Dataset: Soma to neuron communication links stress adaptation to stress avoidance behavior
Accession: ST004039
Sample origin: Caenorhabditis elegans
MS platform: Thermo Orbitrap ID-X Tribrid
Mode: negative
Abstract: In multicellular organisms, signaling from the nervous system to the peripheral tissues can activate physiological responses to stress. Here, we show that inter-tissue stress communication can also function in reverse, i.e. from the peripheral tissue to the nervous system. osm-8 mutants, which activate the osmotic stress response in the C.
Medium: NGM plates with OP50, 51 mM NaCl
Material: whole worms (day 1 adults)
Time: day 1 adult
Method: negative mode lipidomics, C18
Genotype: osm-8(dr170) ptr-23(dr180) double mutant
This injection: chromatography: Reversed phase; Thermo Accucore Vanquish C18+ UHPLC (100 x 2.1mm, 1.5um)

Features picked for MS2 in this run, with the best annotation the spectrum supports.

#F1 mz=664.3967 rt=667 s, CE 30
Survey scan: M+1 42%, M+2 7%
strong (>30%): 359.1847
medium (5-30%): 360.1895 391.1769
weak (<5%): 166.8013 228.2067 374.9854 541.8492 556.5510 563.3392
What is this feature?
C36H51FN7O4- fits the precursor and fragments; [M-H]- of C36H52FN7O4. Structure not assigned.
Peak assignments: m/z 563.3392 C33H44FN4O3-; m/z 391.1769 C22H23N4O3-

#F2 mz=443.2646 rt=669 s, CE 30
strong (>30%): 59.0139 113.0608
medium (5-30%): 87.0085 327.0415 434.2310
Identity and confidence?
The ion is C23H39O8-. Estimated probability 0.90.
Peak assignments: m/z 113.0608 C6H9O2-; m/z 87.0085 C3H3O3-; m/z 59.0139 C2H3O2-

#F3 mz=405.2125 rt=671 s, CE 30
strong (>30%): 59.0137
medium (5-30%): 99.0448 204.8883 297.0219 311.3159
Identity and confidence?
The ion is C19H33O9-. Estimated probability 0.91.
Peak assignments: m/z 99.0448 C5H7O2-; m/z 59.0137 C2H3O2-

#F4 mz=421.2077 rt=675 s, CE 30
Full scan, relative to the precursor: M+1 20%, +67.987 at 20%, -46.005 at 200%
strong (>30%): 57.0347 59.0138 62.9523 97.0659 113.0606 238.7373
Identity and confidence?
Ion formula probably C19H33O10-. Estimated probability 0.77.
Peak assignments: m/z 113.0606 C6H9O2-; m/z 97.0659 C6H9O-; m/z 59.0138 C2H3O2-; m/z 57.0347 C3H5O-

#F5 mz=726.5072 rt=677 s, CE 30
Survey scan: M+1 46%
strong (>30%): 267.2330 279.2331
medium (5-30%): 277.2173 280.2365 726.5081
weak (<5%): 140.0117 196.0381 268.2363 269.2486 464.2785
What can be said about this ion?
Head-group and chain ions give phosphatidylethanolamine: PE 17:1_18:2, C40H74NO8P, [M-H]-.
Peak assignments: m/z 726.5081 C40H73NO8P- precursor; m/z 279.2331 C18H31O2-; m/z 277.2173 C18H29O2-; m/z 267.2330 C17H31O2-; m/z 140.0117 C2H7NO4P-

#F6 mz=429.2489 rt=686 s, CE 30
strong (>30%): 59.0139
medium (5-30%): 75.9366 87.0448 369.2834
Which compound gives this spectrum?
The ion is C22H37O8-. Estimated probability 0.90.
Peak assignments: m/z 87.0448 C4H7O2-; m/z 59.0139 C2H3O2-

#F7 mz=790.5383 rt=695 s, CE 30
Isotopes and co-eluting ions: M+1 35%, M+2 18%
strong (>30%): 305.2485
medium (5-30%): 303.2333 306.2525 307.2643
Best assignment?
Ion C45H77NO8P-, likely [M-H]- of C45H78NO8P; structure open. Likely class: Glycerophospholipids. Estimated probability 0.99.
Peak assignments: m/z 307.2643 C20H35O2-; m/z 305.2485 C20H33O2-; m/z 303.2333 C20H31O2-

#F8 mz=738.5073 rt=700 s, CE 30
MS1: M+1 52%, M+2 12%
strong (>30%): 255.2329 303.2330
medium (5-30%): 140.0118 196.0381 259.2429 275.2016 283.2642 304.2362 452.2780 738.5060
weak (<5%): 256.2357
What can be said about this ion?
Lipid: PE 16:0_20:4 (C41H74NO8P, [M-H]-).
Peak assignments: m/z 738.5060 C41H73NO8P- precursor; m/z 452.2780 C21H43NO7P-; m/z 303.2330 C20H31O2-; m/z 283.2642 C18H35O2-; m/z 275.2016 C18H27O2-; m/z 259.2429 C19H31-; m/z 255.2329 C16H31O2-; m/z 196.0381 C5H11NO5P-; m/z 140.0118 C2H7NO4P-

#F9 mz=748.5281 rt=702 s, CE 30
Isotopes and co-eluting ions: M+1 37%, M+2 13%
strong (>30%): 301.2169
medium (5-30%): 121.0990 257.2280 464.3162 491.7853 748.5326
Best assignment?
Ion C43H75NO7P-, likely [M-H]- of C43H76NO7P; structure open. Estimated probability 0.97.
Peak assignments: m/z 748.5326 C43H75NO7P- precursor; m/z 301.2169 C20H29O2-; m/z 257.2280 C19H29-

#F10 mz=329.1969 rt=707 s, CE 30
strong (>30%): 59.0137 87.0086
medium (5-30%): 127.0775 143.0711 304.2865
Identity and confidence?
The ion is C17H29O6-. Estimated probability 0.91.
Peak assignments: m/z 143.0711 C7H11O3-; m/z 87.0086 C3H3O3-; m/z 59.0137 C2H3O2-

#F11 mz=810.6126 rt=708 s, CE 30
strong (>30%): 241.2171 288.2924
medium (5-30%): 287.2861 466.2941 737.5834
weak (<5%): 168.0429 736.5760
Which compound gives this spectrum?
Unassigned.

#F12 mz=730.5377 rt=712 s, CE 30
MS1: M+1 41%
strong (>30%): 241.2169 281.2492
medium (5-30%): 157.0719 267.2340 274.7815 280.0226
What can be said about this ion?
Ion C40H77NO8P-, likely [M-H]- of C40H78NO8P; structure open. Likely class: Glycerophospholipids. Estimated probability 0.98.
Peak assignments: m/z 281.2492 C18H33O2-; m/z 280.0226 C8H11NO8P-; m/z 241.2169 C15H29O2-
Chance of each structure for C40H78NO8P [M-H]-: 23% PE-NMe2(18:1(11Z)/15:0), CCCCCCC=CCCCCCCCCCC(=O)OCC(COP(=O)(O)OCCN(C)C)OC(=O)CCCCCCCCCCCCCC; 19% PE-NMe2(15:0/18:1(11Z)), CCCCCCC=CCCCCCCCCCC(=O)OC(COC(=O)CCCCCCCCCCCCCC)COP(=O)(O)OCCN(C)C; 58% not listed
